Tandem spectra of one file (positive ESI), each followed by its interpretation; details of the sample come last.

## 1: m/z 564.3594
mz = 87.0443; rel = 11; annotation = C4H7O2+
mz = 89.0599; rel = 100; annotation = C4H9O2+ (*CCOCCO)
mz = 107.0704; rel = 3
mz = 131.0705; rel = 3; annotation = C6H11O3+
mz = 133.0861; rel = 66; annotation = C6H13O3+ (*CCOCCOCCO)
mz = 175.0970; rel = 2; annotation = C8H15O4+
mz = 177.1124; rel = 19; annotation = C8H17O4+ (*CCOCCOCCOCCO)
mz = 221.1388; rel = 3; annotation = C10H21O5+ (*CCOCCOCCOCCOCCO)
mz = 547.3328; rel = 8; annotation = C24H51O13+
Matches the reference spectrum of dodecaethylene glycol. Formula C24H50O13, ion [M+NH4]+, structure OCCOCCOCCOCCOCCOCCOCCOCCOCCOCCOCCOCCO. RT = 267 s

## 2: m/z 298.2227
mz = 87.0443; rel = 3
mz = 89.0599; rel = 5; annotation = C4H9O2+
mz = 103.0755; rel = 93; annotation = C5H11O2+
mz = 117.0546; rel = 2
mz = 117.0912; rel = 6; annotation = C6H13O2+
mz = 133.0862; rel = 3
mz = 147.1018; rel = 100; annotation = C7H15O3+
mz = 165.1124; rel = 13; annotation = C7H17O4+
mz = 205.1439; rel = 5; annotation = C10H21O4+
mz = 223.1541; rel = 3
mz = 281.1963; rel = 28; annotation = C13H29O6+
Ion C13H32NO6+, likely [M+NH4]+ of C13H28O6; structure open. Class: Organooxygen compounds. Confidence 0.98. RT = 267 s.
Candidates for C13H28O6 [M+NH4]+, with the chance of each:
OCCCOCCCOCCCOCCOCCO (in silico) (9%)
OCCCOCC(COCCCO)COCCCO (3%)
COCCOCCCOCCOCCOCCOC (in silico) (3%)
OCCCOCCCOCCOCCOCCCO (in silico) (3%)
something else (82%)

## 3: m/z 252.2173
mz = 99.0805; rel = 6; annotation = C6H11O+
mz = 115.0753; rel = 7; annotation = C6H11O2+
mz = 116.0788; rel = 4
mz = 117.0548; rel = 40; annotation = C5H9O3+
mz = 117.0911; rel = 83; annotation = C6H13O2+
mz = 118.0945; rel = 56
mz = 121.0651; rel = 11
mz = 131.1069; rel = 91; annotation = C7H15O2+
mz = 175.1330; rel = 13; annotation = C9H19O3+
mz = 176.1365; rel = 15
mz = 189.1495; rel = 9; annotation = C10H21O3+
mz = 192.0662; rel = 5
mz = 192.1024; rel = 6
mz = 206.0817; rel = 4
mz = 206.1188; rel = 5
mz = 207.1594; rel = 100; annotation = C10H23O4+
mz = 220.0616; rel = 4
mz = 220.0980; rel = 5
mz = 234.0771; rel = 6
mz = 234.1111; rel = 11
mz = 234.1512; rel = 6
mz = 252.2179; rel = 10; annotation = C12H30NO4+ (precursor)
Ion C12H30NO4+, likely [M+NH4]+ of C12H26O4; structure open. Class: Organooxygen compounds. Confidence 0.91. RT = 269 s

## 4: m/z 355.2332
mz = 81.0702; rel = 50; annotation = C6H9+
mz = 83.0857; rel = 15; annotation = C6H11+
mz = 87.0443; rel = 41; annotation = C4H7O2+
mz = 89.0599; rel = 100; annotation = C4H9O2+
mz = 99.0442; rel = 5; annotation = C5H7O2+
mz = 99.0806; rel = 93; annotation = C6H11O+
mz = 107.0706; rel = 15; annotation = C4H11O3+
mz = 109.0653; rel = 5; annotation = C7H9O+
mz = 117.0549; rel = 10; annotation = C5H9O3+
mz = 126.0917; rel = 14
mz = 133.0862; rel = 62; annotation = C6H13O3+
mz = 143.1069; rel = 73; annotation = C8H15O2+
mz = 151.0968; rel = 8; annotation = C6H15O4+
mz = 187.1333; rel = 32; annotation = C10H19O3+
mz = 203.1074; rel = 6
mz = 205.1439; rel = 5; annotation = C10H21O4+
mz = 231.1019; rel = 6
mz = 231.1602; rel = 5
mz = 249.1700; rel = 11; annotation = C12H25O5+
mz = 277.1115; rel = 7
mz = 337.1321; rel = 6
mz = 355.2311; rel = 20; annotation = C16H35O8+ (precursor)
Ion C16H35O8+, likely [M+H]+ of C16H34O8; structure open. Confidence 0.97. RT = 270 s.
Candidates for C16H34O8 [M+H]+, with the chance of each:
CCC(CO)(COCCOCCO)COCCOCCOCCO (in silico) (15%)
something else (85%)

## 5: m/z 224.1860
mz = 89.0598; rel = 3
mz = 99.0807; rel = 4
mz = 113.9638; rel = 7
mz = 117.0549; rel = 8; annotation = C5H9O3+
mz = 117.0911; rel = 15; annotation = C6H13O2+
mz = 131.1069; rel = 100; annotation = C7H15O2+
mz = 131.9744; rel = 3
mz = 141.9589; rel = 4
mz = 159.9694; rel = 5
mz = 175.1328; rel = 3
mz = 178.0856; rel = 3
mz = 189.1486; rel = 4; annotation = C10H21O3+
mz = 206.0808; rel = 2
mz = 207.1595; rel = 37; annotation = C10H23O4+
Ion C10H26NO4+, likely [M+NH4]+ of C10H22O4; structure open. Confidence 0.96. RT = 271 s.
Candidates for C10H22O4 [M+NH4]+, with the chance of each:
COCC(C)OCC(C)OCC(C)O (8%)
3-[3-(3-methoxypropoxy)propoxy]propan-1-ol, COCCCOCCCOCCCO (7%)
1-[1-(2-methoxypropoxy)propan-2-yloxy]propan-2-ol, COC(C)COCC(C)OCC(C)O (7%)
1-[2-(2-methoxypropoxy)propoxy]propan-2-ol, COC(C)COC(C)COCC(C)O (3%)
something else (75%)

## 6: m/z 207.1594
mz = 89.0599; rel = 21; annotation = C4H9O2+
mz = 91.0542; rel = 4; annotation = C7H7+
mz = 99.0809; rel = 4; annotation = C6H11O+
mz = 105.0699; rel = 6; annotation = C8H9+
mz = 117.0550; rel = 9
mz = 117.0911; rel = 8; annotation = C6H13O2+
mz = 119.0856; rel = 8; annotation = C9H11+
mz = 131.1068; rel = 100; annotation = C7H15O2+
mz = 133.0656; rel = 4
mz = 133.0859; rel = 3
mz = 133.1014; rel = 8
mz = 147.0445; rel = 3
mz = 147.0806; rel = 8
mz = 147.1170; rel = 7
mz = 149.0236; rel = 14
mz = 149.0965; rel = 5
mz = 161.0962; rel = 8
mz = 161.1324; rel = 9
mz = 179.1062; rel = 5
mz = 189.0550; rel = 6
mz = 189.0900; rel = 6
mz = 189.1278; rel = 4
Ion C10H23O4+, likely [M+H]+ of C10H22O4; structure open. Class: Organooxygen compounds. Confidence 0.97. RT = 274 s

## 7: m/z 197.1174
mz = 81.0702; rel = 5; annotation = C6H9+
mz = 91.0544; rel = 7; annotation = C7H7+
mz = 93.0701; rel = 13; annotation = C7H9+
mz = 95.0493; rel = 6; annotation = C6H7O+
mz = 95.0858; rel = 6; annotation = C7H11+
mz = 105.0701; rel = 11; annotation = C8H9+
mz = 107.0857; rel = 39; annotation = C8H11+
mz = 109.0650; rel = 7; annotation = C7H9O+
mz = 109.1013; rel = 8; annotation = C8H13+
mz = 119.0857; rel = 12; annotation = C9H11+
mz = 121.0651; rel = 4; annotation = C8H9O+
mz = 123.0807; rel = 6; annotation = C8H11O+
mz = 133.1014; rel = 38; annotation = C10H13+
mz = 135.1170; rel = 45; annotation = C10H15+
mz = 137.0601; rel = 8; annotation = C8H9O2+
mz = 137.0964; rel = 14; annotation = C9H13O+
mz = 151.0757; rel = 7; annotation = C9H11O2+
mz = 151.1120; rel = 12; annotation = C10H15O+
mz = 156.1020; rel = 6
mz = 161.0964; rel = 28; annotation = C11H13O+
mz = 179.1069; rel = 100; annotation = C11H15O2+
mz = 197.1173; rel = 81; annotation = C11H17O3+ (precursor)
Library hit: Loliolide; C11H16O3; [M+H]+; CC1(C)CC(O)CC2(C)OC(=O)C=C12. Regioisomers cannot be ruled out by MS2. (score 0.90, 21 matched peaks). RT = 274 s

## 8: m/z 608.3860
mz = 87.0443; rel = 14; annotation = C4H7O2+
mz = 89.0599; rel = 100; annotation = C4H9O2+
mz = 107.0708; rel = 3
mz = 131.0703; rel = 4
mz = 133.0862; rel = 63; annotation = C6H13O3+
mz = 175.0967; rel = 3
mz = 177.1125; rel = 19; annotation = C8H17O4+
mz = 221.1385; rel = 3; annotation = C10H21O5+
mz = 591.3594; rel = 6
Level 3: C26H54O14 | [M+NH4]+ | HO-PEG13-OH or isomer | OCCOCCOCCOCCOCCOCCOCCOCCOCCOCCOCCOCCOCCO. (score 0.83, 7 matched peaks). RT = 277 s

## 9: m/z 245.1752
mz = 79.0545; rel = 4; annotation = C6H7+
mz = 81.0702; rel = 7; annotation = C6H9+
mz = 83.0858; rel = 10; annotation = C6H11+
mz = 93.0701; rel = 13; annotation = C7H9+
mz = 95.0857; rel = 8; annotation = C7H11+
mz = 107.0857; rel = 39; annotation = C8H11+
mz = 109.1014; rel = 13; annotation = C8H13+
mz = 111.0808; rel = 3; annotation = C7H11O+
mz = 121.1014; rel = 20; annotation = C9H13+
mz = 123.1173; rel = 3; annotation = C9H15+
mz = 125.0600; rel = 7; annotation = C7H9O2+
mz = 125.0964; rel = 3; annotation = C8H13O+
mz = 135.1170; rel = 9; annotation = C10H15+
mz = 139.0755; rel = 10
mz = 153.0913; rel = 17
mz = 163.1484; rel = 100; annotation = C12H19+
mz = 167.1073; rel = 4; annotation = C10H15O2+
mz = 173.1328; rel = 7
mz = 191.1434; rel = 26; annotation = C13H19O+
mz = 209.1540; rel = 66; annotation = C13H21O2+
mz = 227.1644; rel = 22; annotation = C13H23O3+
mz = 245.1747; rel = 10; annotation = C13H25O4+ (precursor)
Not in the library, but it fragments like 3-hydroxylauric acid (CCCCCCCCCC(O)CC(=O)O) offset by +27.9949 = +CO. Likely C13H24O4, observed as [M+H]+. The scaffold is a hypothesis. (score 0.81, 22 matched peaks). RT = 277 s

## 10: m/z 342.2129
mz = 87.0443; rel = 10; annotation = C4H7O2+
mz = 89.0599; rel = 11; annotation = C4H9O2+
mz = 101.0601; rel = 9; annotation = C5H9O2+
mz = 103.0755; rel = 53; annotation = C5H11O2+
mz = 117.0548; rel = 100; annotation = C5H9O3+
mz = 126.0917; rel = 16
mz = 133.0864; rel = 19; annotation = C6H13O3+
mz = 147.1017; rel = 18; annotation = C7H15O3+
mz = 153.0913; rel = 7; annotation = C9H13O2+
mz = 161.0814; rel = 9; annotation = C7H13O4+
mz = 175.1127; rel = 7; annotation = C12H15O+
mz = 215.1063; rel = 7
mz = 233.1181; rel = 8
mz = 247.0969; rel = 7
mz = 261.1138; rel = 14
mz = 279.1238; rel = 14
mz = 289.1076; rel = 12
mz = 289.1443; rel = 9
mz = 307.1182; rel = 23
mz = 307.1546; rel = 11
mz = 324.1477; rel = 9
mz = 325.1279; rel = 10
Ion C14H32NO8+, likely [M+NH4]+ of C14H28O8; structure open. Class: Carboxylic acids and derivatives. Confidence 0.96. RT = 278 s.
Candidates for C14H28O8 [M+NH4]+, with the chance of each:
COCCOCCOCCOCCOCCOCC(=O)OC (44%)
something else (56%)

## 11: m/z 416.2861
mz = 81.0702; rel = 5; annotation = C6H9+
mz = 87.0443; rel = 6; annotation = C4H7O2+
mz = 89.0599; rel = 38; annotation = C4H9O2+
mz = 99.0807; rel = 10; annotation = C6H11O+
mz = 103.0756; rel = 100; annotation = C5H11O2+
mz = 117.0913; rel = 4
mz = 131.1072; rel = 2
mz = 133.0862; rel = 25; annotation = C6H13O3+
mz = 143.1069; rel = 9; annotation = C8H15O2+
mz = 147.1018; rel = 43; annotation = C7H15O3+
mz = 177.1125; rel = 6; annotation = C8H17O4+
mz = 191.1279; rel = 2
mz = 239.1494; rel = 5; annotation = C10H23O6+
mz = 273.1241; rel = 5
mz = 341.2180; rel = 3
mz = 381.2495; rel = 2
mz = 399.2597; rel = 18; annotation = C18H39O9+
Ion C18H42NO9+, likely [M+NH4]+ of C18H38O9; structure open. Confidence 0.99. RT = 278 s.
Candidates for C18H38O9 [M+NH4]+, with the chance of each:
COCCOCCOCCOCCOCCOCCOCCOCCOC (17%)
CC(O)COC(C)COCCOCCOCCOCCOCCOCCO (in silico) (9%)
COCCOCCOCCOCCOCCOCCCOCCOCCO (3%)
something else (71%)

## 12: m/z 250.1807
mz = 77.0060; rel = 2
mz = 83.0495; rel = 2
mz = 87.0442; rel = 2
mz = 91.0545; rel = 4; annotation = C7H7+
mz = 94.0323; rel = 3
mz = 101.0599; rel = 9; annotation = C5H9O2+
mz = 117.0703; rel = 2
mz = 119.0858; rel = 73; annotation = C9H11+
mz = 130.0867; rel = 3; annotation = C6H12NO2+
mz = 132.1024; rel = 2
mz = 150.1279; rel = 25; annotation = C10H16N+
mz = 162.0906; rel = 2
mz = 190.0868; rel = 4
mz = 204.1012; rel = 11
mz = 204.1749; rel = 2
mz = 209.0795; rel = 2
mz = 209.1181; rel = 2
mz = 232.0611; rel = 2
mz = 232.0977; rel = 8
mz = 232.1334; rel = 5
mz = 232.1712; rel = 4
mz = 250.1808; rel = 100; annotation = C15H24NO2+ (precursor)
Ion C15H24NO2+, likely [M+H]+ of C15H23NO2; structure open. Confidence 0.91. RT = 279 s

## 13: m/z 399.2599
mz = 81.0702; rel = 15; annotation = C6H9+
mz = 83.0857; rel = 3
mz = 87.0443; rel = 15; annotation = C4H7O2+
mz = 89.0599; rel = 100; annotation = C4H9O2+
mz = 99.0806; rel = 49; annotation = C6H11O+
mz = 103.0756; rel = 5; annotation = C5H11O2+
mz = 107.0704; rel = 9; annotation = C4H11O3+
mz = 131.0705; rel = 2
mz = 133.0861; rel = 30; annotation = C6H13O3+
mz = 143.1069; rel = 4; annotation = C8H15O2+
mz = 177.1126; rel = 16; annotation = C8H17O4+
mz = 187.1332; rel = 13; annotation = C10H19O3+
mz = 195.1230; rel = 13; annotation = C8H19O5+
mz = 399.2597; rel = 7; annotation = C18H39O9+ (precursor)
Ion formula C18H39O9+; adduct and structure open. Confidence 1.00. RT = 279 s

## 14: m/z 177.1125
mz = 85.0651; rel = 14; annotation = C5H9O+
mz = 87.0443; rel = 100; annotation = C4H7O2+
mz = 91.0544; rel = 2
mz = 93.0702; rel = 3
mz = 95.0856; rel = 2
mz = 103.0391; rel = 5; annotation = C4H7O3+
mz = 105.0702; rel = 3
mz = 107.0857; rel = 4
mz = 117.0701; rel = 3
mz = 117.0912; rel = 6; annotation = C6H13O2+
mz = 121.1013; rel = 4
mz = 131.0859; rel = 6
mz = 135.0807; rel = 3
mz = 145.0288; rel = 3
mz = 145.0862; rel = 46; annotation = C7H13O3+
mz = 149.0237; rel = 4
mz = 149.0600; rel = 3
mz = 149.0963; rel = 5
mz = 159.0804; rel = 4
mz = 159.1169; rel = 3
Ion C8H17O4+, likely [M+H]+ of C8H16O4; structure open. Confidence 0.95. RT = 280 s

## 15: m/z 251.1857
mz = 81.0701; rel = 32; annotation = C6H9+
mz = 83.0858; rel = 9; annotation = C6H11+
mz = 85.0651; rel = 11; annotation = C5H9O+
mz = 87.0442; rel = 6; annotation = C4H7O2+
mz = 89.0599; rel = 13; annotation = C4H9O2+
mz = 99.0806; rel = 94; annotation = C6H11O+
mz = 105.0700; rel = 6; annotation = C8H9+
mz = 115.0757; rel = 7; annotation = C6H11O2+
mz = 117.0548; rel = 87; annotation = C5H9O3+
mz = 117.0912; rel = 100; annotation = C6H13O2+
mz = 131.0858; rel = 6; annotation = C10H11+
mz = 135.0806; rel = 6; annotation = C9H11O+
mz = 145.1015; rel = 8
mz = 157.1226; rel = 17; annotation = C9H17O2+
mz = 159.1172; rel = 6
mz = 175.1334; rel = 18; annotation = C9H19O3+
mz = 187.1118; rel = 6
mz = 191.1068; rel = 9
mz = 205.1218; rel = 7
mz = 233.1159; rel = 8
mz = 233.1552; rel = 7
mz = 251.1865; rel = 25; annotation = C12H27O5+ (precursor)
Ion formula C12H27O5+; adduct and structure open. Class: Organooxygen compounds. Confidence 0.99. RT = 281 s

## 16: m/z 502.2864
mz = 87.0443; rel = 4; annotation = C4H7O2+
mz = 89.0599; rel = 6; annotation = C4H9O2+
mz = 103.0391; rel = 49; annotation = C4H7O3+
mz = 103.0756; rel = 7; annotation = C5H11O2+
mz = 117.0548; rel = 100; annotation = C5H9O3+
mz = 133.0863; rel = 5; annotation = C6H13O3+
mz = 147.0652; rel = 7; annotation = C6H11O4+
mz = 147.1019; rel = 5; annotation = C7H15O3+
mz = 161.0813; rel = 13; annotation = C7H13O4+
mz = 161.0936; rel = 2
mz = 191.0912; rel = 3
mz = 207.1227; rel = 2
mz = 235.1177; rel = 4
mz = 249.1337; rel = 3
mz = 457.2289; rel = 7; annotation = C19H37O12+
mz = 502.2883; rel = 32; annotation = C21H44NO12+ (precursor)
Ion C21H44NO12+, likely [M+NH4]+ of C21H40O12; structure open. Confidence 0.98. RT = 282 s.
Candidates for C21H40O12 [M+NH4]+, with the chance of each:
COC(=O)CCOCCOCCOCCOCCOCCOCCOCCOCC(=O)OC (12%)
CCOC(=O)COCCOCCOCCOCCOCCOCCOCCOCC(=O)OC (in silico) (11%)
COC(=O)CCOCCOCCOCCOCCOCCOCCOCCOCCC(=O)O (6%)
CCOC(=O)CCOCCOCCOCCOCCOCCOCCOCCOCC(=O)O (4%)
something else (67%)

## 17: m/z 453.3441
mz = 99.0442; rel = 2; annotation = C5H7O2+
mz = 100.1122; rel = 23; annotation = C6H14N+
mz = 109.0648; rel = 2; annotation = C7H9O+
mz = 111.0444; rel = 4; annotation = C6H7O2+
mz = 128.0708; rel = 3; annotation = C6H10NO2+
mz = 139.0862; rel = 3; annotation = C7H11N2O+
mz = 140.0704; rel = 2; annotation = C7H10NO2+
mz = 182.1542; rel = 6; annotation = C11H20NO+
mz = 182.1906; rel = 23; annotation = C12H24N+
mz = 183.1938; rel = 7
mz = 187.1114; rel = 2; annotation = C13H15O+
mz = 199.1115; rel = 2; annotation = C14H15O+
mz = 209.1653; rel = 26; annotation = C12H21N2O+
mz = 210.1490; rel = 22; annotation = C12H20NO2+
mz = 226.1925; rel = 9; annotation = C12H24N3O+
mz = 228.1601; rel = 2; annotation = C12H22NO3+
mz = 326.2796; rel = 2
mz = 336.2289; rel = 8; annotation = C18H30N3O3+
mz = 417.3240; rel = 3; annotation = C24H41N4O2+
mz = 435.2796; rel = 3
mz = 435.3341; rel = 36; annotation = C24H43N4O3+
mz = 453.3445; rel = 100; annotation = C24H45N4O4+ (precursor)
Ion formula C24H45N4O4+; adduct and structure open. Confidence 1.00. RT = 284 s

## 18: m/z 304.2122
mz = 81.0705; rel = 2
mz = 83.0861; rel = 2
mz = 85.0287; rel = 100; annotation = C4H5O2+
mz = 95.0860; rel = 2
mz = 97.1017; rel = 3
mz = 103.0391; rel = 6; annotation = C4H7O3+
mz = 105.0702; rel = 2
mz = 107.0861; rel = 3
mz = 125.0964; rel = 10; annotation = C8H13O+
mz = 144.1022; rel = 5; annotation = C7H14NO2+
mz = 145.0501; rel = 14; annotation = C6H9O4+
mz = 205.1229; rel = 2
mz = 209.0822; rel = 2
mz = 215.1279; rel = 4; annotation = C11H19O4+
mz = 227.1272; rel = 5; annotation = C12H19O4+
mz = 241.1090; rel = 3
mz = 245.1387; rel = 5; annotation = C12H21O5+
mz = 251.1293; rel = 3
mz = 269.1037; rel = 3
mz = 269.1399; rel = 3
mz = 286.1103; rel = 2
mz = 304.2145; rel = 70; annotation = C15H30NO5+ (precursor)
Level 3: CAR 8:0;O | C15H29NO5 | [M+H]+. The places of the oxygens and of any double bond are not determined. RT = 284 s

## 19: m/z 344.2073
mz = 85.0287; rel = 64; annotation = C4H5O2+
mz = 89.0600; rel = 9; annotation = C4H9O2+
mz = 95.0857; rel = 37; annotation = C7H11+
mz = 103.0756; rel = 7; annotation = C5H11O2+
mz = 119.0858; rel = 30; annotation = C9H11+
mz = 133.0865; rel = 12; annotation = C6H13O3+
mz = 137.0962; rel = 32; annotation = C9H13O+
mz = 144.1023; rel = 7; annotation = C7H14NO2+
mz = 147.0807; rel = 20; annotation = C10H11O+
mz = 165.0912; rel = 27; annotation = C10H13O2+
mz = 239.1282; rel = 32; annotation = C13H19O4+
mz = 245.1179; rel = 7; annotation = C15H17O3+
mz = 263.0920; rel = 7
mz = 263.1282; rel = 13; annotation = C15H19O4+
mz = 267.1231; rel = 10; annotation = C14H19O5+
mz = 281.1384; rel = 9; annotation = C15H21O5+
mz = 285.1345; rel = 13; annotation = C14H21O6+
mz = 291.1232; rel = 14
mz = 309.0969; rel = 7
mz = 309.1335; rel = 14
mz = 327.1449; rel = 8
mz = 344.2104; rel = 100; annotation = C17H30NO6+ (precursor)
Level 3: CAR 10:2;O2 | C17H29NO6 | [M+H]+. The places of the oxygens and of any double bond are not determined. RT = 284 s

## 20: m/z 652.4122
mz = 87.0443; rel = 15; annotation = C4H7O2+
mz = 89.0599; rel = 100; annotation = C4H9O2+
mz = 107.0704; rel = 2
mz = 117.0913; rel = 2; annotation = C6H13O2+
mz = 131.0705; rel = 6; annotation = C6H11O3+
mz = 133.0861; rel = 66; annotation = C6H13O3+
mz = 175.0969; rel = 4; annotation = C8H15O4+
mz = 177.1126; rel = 19; annotation = C8H17O4+
mz = 221.1391; rel = 2; annotation = C10H21O5+
mz = 635.3857; rel = 3; annotation = C28H59O15+
C28H58O15, [M+NH4]+: HO-PEG14-OH or an isomer (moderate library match). OCCOCCOCCOCCOCCOCCOCCOCCOCCOCCOCCOCCOCCOCCO. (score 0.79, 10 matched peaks). RT = 285 s

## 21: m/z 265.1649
mz = 85.0651; rel = 4; annotation = C5H9O+
mz = 93.0699; rel = 5; annotation = C7H9+
mz = 103.0755; rel = 22; annotation = C5H11O2+
mz = 105.0701; rel = 4; annotation = C8H9+
mz = 107.0856; rel = 4; annotation = C8H11+
mz = 115.0754; rel = 5; annotation = C6H11O2+
mz = 117.0911; rel = 8; annotation = C6H13O2+
mz = 119.0857; rel = 4; annotation = C9H11+
mz = 121.1016; rel = 5; annotation = C9H13+
mz = 131.0705; rel = 100; annotation = C6H11O3+
mz = 145.1015; rel = 7; annotation = C11H13+
mz = 159.1170; rel = 6
mz = 173.0962; rel = 5
mz = 177.0907; rel = 5; annotation = C11H13O2+
mz = 191.1064; rel = 5
mz = 201.1286; rel = 6
mz = 205.1225; rel = 6
mz = 219.1014; rel = 5
mz = 219.1379; rel = 6
mz = 229.1223; rel = 5
mz = 247.0958; rel = 5
mz = 247.1329; rel = 10
Ion C12H25O6+, likely [M+H]+ of C12H24O6; structure open. Confidence 0.93. RT = 286 s

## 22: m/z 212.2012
mz = 81.0701; rel = 12; annotation = C6H9+
mz = 83.0857; rel = 5; annotation = C6H11+
mz = 93.0700; rel = 5; annotation = C7H9+
mz = 95.0856; rel = 28; annotation = C7H11+
mz = 97.1012; rel = 2
mz = 99.0805; rel = 3
mz = 107.0857; rel = 21; annotation = C8H11+
mz = 109.1013; rel = 8; annotation = C8H13+
mz = 113.0962; rel = 4
mz = 121.1013; rel = 44
mz = 135.1170; rel = 11; annotation = C10H15+
mz = 137.1327; rel = 13; annotation = C10H17+
mz = 149.1328; rel = 5; annotation = C11H17+
mz = 177.1640; rel = 100; annotation = C13H21+
mz = 194.1175; rel = 3
mz = 195.1747; rel = 2
mz = 212.2012; rel = 41; annotation = C13H26NO+ (precursor)
Ion formula C13H26NO+; adduct and structure open. Confidence 1.00. RT = 287 s

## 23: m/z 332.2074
mz = 83.0859; rel = 25; annotation = C6H11+
mz = 85.0287; rel = 64; annotation = C4H5O2+
mz = 94.0323; rel = 7
mz = 95.0859; rel = 9; annotation = C7H11+
mz = 99.0442; rel = 10; annotation = C5H7O2+
mz = 111.0807; rel = 23; annotation = C7H11O+
mz = 119.0857; rel = 8; annotation = C9H11+
mz = 139.0757; rel = 21; annotation = C8H11O2+
mz = 144.1019; rel = 9; annotation = C7H14NO2+
mz = 157.0862; rel = 42; annotation = C8H13O3+
mz = 175.0968; rel = 82; annotation = C8H15O4+
mz = 189.1129; rel = 7; annotation = C9H17O4+
mz = 233.1180; rel = 9; annotation = C14H17O3+
mz = 237.1120; rel = 7; annotation = C13H17O4+
mz = 251.1278; rel = 7; annotation = C14H19O4+
mz = 259.1180; rel = 26; annotation = C12H19O6+
mz = 261.1491; rel = 10; annotation = C16H21O3+
mz = 269.1389; rel = 7; annotation = C14H21O5+
mz = 279.1230; rel = 14
mz = 297.1335; rel = 15
mz = 314.1758; rel = 8
mz = 332.2118; rel = 100
Level 3: CAR 9:1;O2 | C16H29NO6 | [M+H]+. Only the carbons, unsaturation and extra oxygens of the chain are known. RT = 287 s

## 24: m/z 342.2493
mz = 87.0442; rel = 9; annotation = C4H7O2+
mz = 89.0599; rel = 17; annotation = C4H9O2+
mz = 99.0441; rel = 7; annotation = C5H7O2+
mz = 103.0755; rel = 100; annotation = C5H11O2+
mz = 117.0547; rel = 5; annotation = C5H9O3+
mz = 133.0864; rel = 8; annotation = C6H13O3+
mz = 135.0811; rel = 5; annotation = C9H11O+
mz = 147.1018; rel = 31; annotation = C7H15O3+
mz = 201.0910; rel = 6
mz = 215.1066; rel = 5
mz = 219.1019; rel = 6
mz = 233.1180; rel = 5
mz = 243.1010; rel = 5
mz = 247.0967; rel = 8
mz = 261.1130; rel = 8
mz = 279.1239; rel = 13
mz = 289.1068; rel = 7
mz = 289.1424; rel = 4
mz = 307.1185; rel = 16
mz = 307.1544; rel = 7
mz = 325.1288; rel = 13
mz = 325.2224; rel = 11; annotation = C15H33O7+
Ion C15H36NO7+, likely [M+NH4]+ of C15H32O7; structure open. Confidence 0.95. RT = 290 s.
Candidates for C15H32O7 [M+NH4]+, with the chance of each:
CCOCCOCCOCCOCCOCCOCCOC (41%)
something else (59%)

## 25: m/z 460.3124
mz = 81.0702; rel = 12; annotation = C6H9+
mz = 87.0443; rel = 17; annotation = C4H7O2+
mz = 89.0599; rel = 100; annotation = C4H9O2+
mz = 99.0806; rel = 35; annotation = C6H11O+
mz = 103.0755; rel = 98; annotation = C5H11O2+
mz = 107.0704; rel = 5; annotation = C4H11O3+
mz = 117.0912; rel = 4; annotation = C6H13O2+
mz = 129.0913; rel = 2
mz = 131.0704; rel = 4; annotation = C6H11O3+
mz = 133.0861; rel = 67; annotation = C6H13O3+
mz = 143.1072; rel = 7; annotation = C8H15O2+
mz = 147.1019; rel = 31; annotation = C7H15O3+
mz = 177.1127; rel = 11; annotation = C8H17O4+
mz = 187.1335; rel = 14; annotation = C10H19O3+
mz = 191.1271; rel = 2
mz = 201.0546; rel = 7
mz = 221.1389; rel = 3
mz = 233.0814; rel = 2
mz = 239.1500; rel = 9; annotation = C10H23O6+
mz = 283.1760; rel = 3
mz = 385.2439; rel = 3
mz = 443.2859; rel = 38; annotation = C20H43O10+
Ion C20H46NO10+, likely [M+NH4]+ of C20H42O10; structure open. Confidence 0.95. RT = 290 s

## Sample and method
Source given for the study: environmental samples
Acquired on: Q Exactive
Study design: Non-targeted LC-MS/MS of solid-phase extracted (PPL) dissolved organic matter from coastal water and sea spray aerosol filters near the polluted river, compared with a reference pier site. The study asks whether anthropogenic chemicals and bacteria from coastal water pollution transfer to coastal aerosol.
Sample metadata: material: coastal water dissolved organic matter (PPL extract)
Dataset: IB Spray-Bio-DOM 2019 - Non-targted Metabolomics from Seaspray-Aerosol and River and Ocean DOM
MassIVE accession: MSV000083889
